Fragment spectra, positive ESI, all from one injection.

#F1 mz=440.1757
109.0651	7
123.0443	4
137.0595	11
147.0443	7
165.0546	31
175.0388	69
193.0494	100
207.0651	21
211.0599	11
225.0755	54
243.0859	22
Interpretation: Likely formula C17H26O12 ([M+NH4]+, ion C17H30NO12+). Class: Prenol lipids. Eluted at 2.6 min.
Assigned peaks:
243.0859 C11H15O6+ (C6H15NO6 lost)
225.0755 C11H13O5+
211.0599 C10H11O5+
207.0651 C11H11O4+
193.0494 C10H9O4+
175.0388 C10H7O3+
165.0546 C9H9O3+
147.0443 C9H7O2+
137.0595 C8H9O2+
123.0443 C7H7O2+
109.0651 C7H9O+
Candidates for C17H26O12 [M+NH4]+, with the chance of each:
15% Lamiide, COC(=O)C1=COC(OC2OC(CO)C(O)C(O)C2O)C2C1(O)CC(O)C2(C)O
5% COC(=O)C1=COC(OC2OC(CO)C(O)C(O)C2O)C2C(C)(O)CC(O)C12O
3% COC(=O)C1=COC(OC2OC(CO)C(O)C(O)C2O)C2C(C)C(O)C(O)C12O
77% not listed

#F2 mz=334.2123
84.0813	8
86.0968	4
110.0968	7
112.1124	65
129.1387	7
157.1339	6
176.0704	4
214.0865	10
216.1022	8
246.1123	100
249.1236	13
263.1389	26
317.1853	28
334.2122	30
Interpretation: Likely formula C18H27N3O3 ([M+H]+, ion C18H28N3O3+). Eluted at 2.6 min.
Assigned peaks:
334.2122 precursor
317.1853 C18H25N2O3+ (NH3 lost)
263.1389 C14H19N2O3+ (C4H9N lost)
249.1236 C13H17N2O3+ (C5H11N lost)
246.1123 C14H16NO3+ (C4H12N2 lost)
216.1022 C13H14NO2+ (C5H14N2O lost)
176.0704 C10H10NO2+ (C8H18N2O lost)
157.1339 C8H17N2O+ (C10H11NO2 lost)
129.1387 C7H17N2+
112.1124 C7H14N+
110.0968 C7H12N+
86.0968 C5H12N+
84.0813 C5H10N+

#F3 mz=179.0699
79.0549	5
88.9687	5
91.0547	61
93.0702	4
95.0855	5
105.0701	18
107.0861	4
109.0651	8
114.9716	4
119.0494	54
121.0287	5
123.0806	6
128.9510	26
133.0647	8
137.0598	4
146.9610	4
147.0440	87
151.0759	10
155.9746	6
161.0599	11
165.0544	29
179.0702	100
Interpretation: The ion is C10H11O3+. Eluted at 2.7 min.
Assigned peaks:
179.0702 precursor
165.0544 C9H9O3+ (CH2 lost)
161.0599 C10H9O2+ (H2O lost)
151.0759 C9H11O2+ (CO lost)
147.0440 C9H7O2+ (CH4O lost)
137.0598 C8H9O2+ (C2H2O lost)
133.0647 C9H9O+ (CH2O2 lost)
123.0806 C8H11O+ (C2O2 lost)
121.0287 C7H5O2+ (C3H6O lost)
119.0494 C8H7O+ (C2H4O2 lost)
109.0651 C7H9O+ (C3H2O2 lost)
107.0861 C8H11+ (C2O3 lost)
105.0701 C8H9+ (C2H2O3 lost)
95.0855 C7H11+ (C3O3 lost)
93.0702 C7H9+ (C3H2O3 lost)
91.0547 C7H7+ (C3H4O3 lost)
79.0549 C6H7+ (C4H4O3 lost)

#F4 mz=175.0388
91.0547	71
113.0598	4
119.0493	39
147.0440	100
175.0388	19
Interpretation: The ion is C10H7O3+. Eluted at 2.5 min.
Assigned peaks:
175.0388 precursor
147.0440 C9H7O2+ (CO lost)
119.0493 C8H7O+ (C2O2 lost)
91.0547 C7H7+ (C3O3 lost)

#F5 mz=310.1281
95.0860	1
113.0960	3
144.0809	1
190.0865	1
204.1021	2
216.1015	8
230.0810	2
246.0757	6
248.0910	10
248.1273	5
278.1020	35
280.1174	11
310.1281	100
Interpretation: The ion is C15H20NO6+. Eluted at 2.6 min.
Assigned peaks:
310.1281 precursor
280.1174 C14H18NO5+ (CH2O lost)
278.1020 C14H16NO5+ (CH4O lost)
248.0910 C13H14NO4+ (C2H6O2 lost)
246.0757 C13H12NO4+ (C2H8O2 lost)
230.0810 C13H12NO3+ (C2H8O3 lost)
216.1015 C13H14NO2+ (C2H6O4 lost)
204.1021 C12H14NO2+ (C3H6O4 lost)
190.0865 C11H12NO2+ (C4H8O4 lost)
144.0809 C10H10N+ (C5H10O6 lost)
113.0960 C7H13O+ (C8H7NO5 lost)
95.0860 C7H11+

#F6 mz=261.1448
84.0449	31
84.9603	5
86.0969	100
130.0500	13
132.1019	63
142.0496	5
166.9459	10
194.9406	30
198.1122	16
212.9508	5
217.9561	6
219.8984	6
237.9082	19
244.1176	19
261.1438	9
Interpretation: C11H20N2O5, [M+H]+: gamma-Glutamylleucine or an isomer (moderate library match). CC(C)CC(N=C(O)CCC(N)C(=O)O)C(=O)O. Compound class: Carboxylic acids and derivatives. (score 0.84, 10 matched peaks). Eluted at 2.4 min.
Assigned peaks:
261.1438 precursor
244.1176 C11H18NO5+ (NH3 lost)
198.1122 C10H16NO3+ (CH5NO2 lost)
142.0496 C6H8NO3+ (C5H13NO2 lost)
132.1019 C6H14NO2+ (C5H7NO3 lost)
130.0500 C5H8NO3+ (C6H13NO2 lost)
86.0969 C5H12N+ (C6H9NO5 lost)
84.0449 C4H6NO+ (C7H15NO4 lost)

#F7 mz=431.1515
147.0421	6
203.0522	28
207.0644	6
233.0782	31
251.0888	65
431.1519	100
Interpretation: Likely formula C17H28O11 ([M+Na]+, ion C17H28NaO11+). Class: Prenol lipids. Eluted at 2.5 min.
Assigned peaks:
431.1519 precursor
251.0888 C11H16NaO5+ (C6H12O6 lost)
233.0782 C11H14NaO4+ (C6H14O7 lost)
207.0644 C11H11O4+
203.0522 C6H12NaO6+
147.0421 C7H8NaO2+

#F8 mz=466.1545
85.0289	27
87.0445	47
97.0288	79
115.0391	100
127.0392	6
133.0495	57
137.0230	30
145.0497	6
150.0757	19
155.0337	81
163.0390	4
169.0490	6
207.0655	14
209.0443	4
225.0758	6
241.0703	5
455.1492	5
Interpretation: Likely formula C18H24O13 ([M+NH4]+, ion C18H28NO13+). Eluted at 2.5 min.
Assigned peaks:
241.0703 C11H13O6+
225.0758 C11H13O5+
209.0443 C10H9O5+
207.0655 C11H11O4+
169.0490 C8H9O4+
163.0390 C9H7O3+
155.0337 C7H7O4+
150.0757 C5H12NO4+
145.0497 C6H9O4+
137.0230 C7H5O3+
133.0495 C5H9O4+
127.0392 C6H7O3+
115.0391 C5H7O3+
97.0288 C5H5O2+
87.0445 C4H7O2+
85.0289 C4H5O2+
Candidates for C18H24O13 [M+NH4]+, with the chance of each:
13% O=C(OC1OC(COC2OCC(O)(CO)C2O)C(O)C(O)C1O)c1ccc(O)c(O)c1
4% O=C(O)c1ccc(O)c(OC2OC(COC3OCC(O)(CO)C3O)C(O)C(O)C2O)c1 (in silico)
4% O=C(O)c1ccc(OC2OC(COC3OCC(O)(CO)C3O)C(O)C(O)C2O)c(O)c1 (in silico)
79% not listed

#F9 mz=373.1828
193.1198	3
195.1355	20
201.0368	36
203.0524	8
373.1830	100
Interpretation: Likely formula C16H30O8 ([M+Na]+, ion C16H30NaO8+). Class: Fatty Acyls. Eluted at 2.6 min.
Assigned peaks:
373.1830 precursor
203.0524 C6H12NaO6+ (C10H18O2 lost)
201.0368 C6H10NaO6+ (C10H20O2 lost)
195.1355 C10H20NaO2+ (C6H10O6 lost)
193.1198 C10H18NaO2+ (C6H12O6 lost)

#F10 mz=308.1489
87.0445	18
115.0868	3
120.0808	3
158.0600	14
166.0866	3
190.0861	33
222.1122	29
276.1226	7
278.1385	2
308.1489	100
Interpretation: The ion is C16H22NO5+. Eluted at 2.4 min.
Assigned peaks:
308.1489 precursor
278.1385 C15H20NO4+ (CH2O lost)
276.1226 C15H18NO4+ (CH4O lost)
222.1122 C12H16NO3+ (C4H6O2 lost)
190.0861 C11H12NO2+ (C5H10O3 lost)
166.0866 C9H12NO2+ (C7H10O3 lost)
158.0600 C10H8NO+ (C6H14O4 lost)
120.0808 C8H10N+ (C8H12O5 lost)
87.0445 C4H7O2+

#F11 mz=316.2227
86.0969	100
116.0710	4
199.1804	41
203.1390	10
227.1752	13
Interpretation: Likely formula C15H29N3O4 ([M+H]+, ion C15H30N3O4+). Class: Polypeptides. Eluted at 2.4 min.
Assigned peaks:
227.1752 C12H23N2O2+ (C3H7NO2 lost)
203.1390 C9H19N2O3+ (C6H11NO lost)
199.1804 C11H23N2O+ (C4H7NO3 lost)
116.0710 C5H10NO2+
86.0969 C5H12N+
Candidates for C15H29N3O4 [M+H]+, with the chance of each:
9% Ile-Ile-Ala, CCC(C)C(N)C(=O)NC(C(=O)NC(C)C(=O)O)C(C)CC
6% Leu-Leu-Ala, CC(C)CC(N)C(=O)NC(CC(C)C)C(=O)NC(C)C(=O)O
6% Ile-Leu-Ala, CCC(C)C(N)C(=O)NC(CC(C)C)C(=O)NC(C)C(=O)O
5% Leu-Ile-Ala, CCC(C)C(NC(=O)C(N)CC(C)C)C(=O)NC(C)C(=O)O
74% not listed

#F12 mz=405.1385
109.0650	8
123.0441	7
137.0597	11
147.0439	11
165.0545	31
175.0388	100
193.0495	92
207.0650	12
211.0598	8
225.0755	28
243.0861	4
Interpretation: Likely formula C17H24O11 ([M+H]+, ion C17H25O11+). Class: Prenol lipids. Eluted at 2.6 min.
Assigned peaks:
243.0861 C11H15O6+ (C6H10O5 lost)
225.0755 C11H13O5+ (C6H12O6 lost)
211.0598 C10H11O5+ (C7H14O6 lost)
207.0650 C11H11O4+ (C6H14O7 lost)
193.0495 C10H9O4+
175.0388 C10H7O3+
165.0545 C9H9O3+
147.0439 C9H7O2+
137.0597 C8H9O2+
123.0441 C7H7O2+
109.0650 C7H9O+
Candidates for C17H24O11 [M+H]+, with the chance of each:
9% COC(=O)C1=COC(OC2OC(CO)C(O)C(O)C2O)C2C1C(=O)CC2(C)O (in silico)
7% 5,9-epi-7,8-didehydropenstemoside, COC(=O)C1=COC(OC2OC(CO)C(O)C(O)C2O)C2C(C)=CC(O)C12O
7% Feretoside, COC(=O)C1=COC(OC2OC(CO)C(O)C(O)C2O)C2C(CO)=CC(O)C12
4% COC(=O)C1=COC(OC2OC(CO)C(O)C(O)C2O)C2C1=CC(O)C2(C)O
3% COC(=O)C1=COC(OC2OC(CO)C(O)C(O)C2O)C2C1(O)CC1OC12C
70% not listed

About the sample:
Source: Stachytarpheta cayennensis
MS platform: Q Exactive
Method: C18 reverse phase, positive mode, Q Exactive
Extract: methanol-water (4:1)
Material: plant
Latitude and longitude as deposited: 21.63 N, 158.04 W
Data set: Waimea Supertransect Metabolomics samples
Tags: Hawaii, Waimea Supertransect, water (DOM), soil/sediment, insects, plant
